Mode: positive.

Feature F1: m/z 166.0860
103.0528;7
120.0802;100 C8H10N+
146.0591;3
149.0557;6
166.0848;28 precursor
Phenylalanine, C9H11NO2, [M+H]+, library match (level 2). SMILES NC(Cc1ccccc1)C(=O)O Stereochemistry is not determined. (Carboxylic acids and derivatives). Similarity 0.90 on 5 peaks. It comes off at 31 s.

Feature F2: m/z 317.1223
167.0697;20 C9H11O3+
178.0627;20 C10H10O3+•
182.0567;32 C9H10O4+•
185.0775;19
194.0574;55 C10H10O4+•
195.0634;14
197.0806;72 C10H13O4+
209.0806;100 C11H13O4+
227.0910;43 C11H15O5+
235.0959;16 C13H15O4+
251.0888;19
263.0934;21
281.1010;65 C14H17O6+
299.1159;13
C14H21O8+; most likely C14H20O8 as [M+H]+. No structure assigned. It comes off at 121 s.

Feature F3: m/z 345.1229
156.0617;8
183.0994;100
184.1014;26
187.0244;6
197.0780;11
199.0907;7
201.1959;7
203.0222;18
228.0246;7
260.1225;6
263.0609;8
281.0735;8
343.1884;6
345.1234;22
Not annotated. It comes off at 46 s.
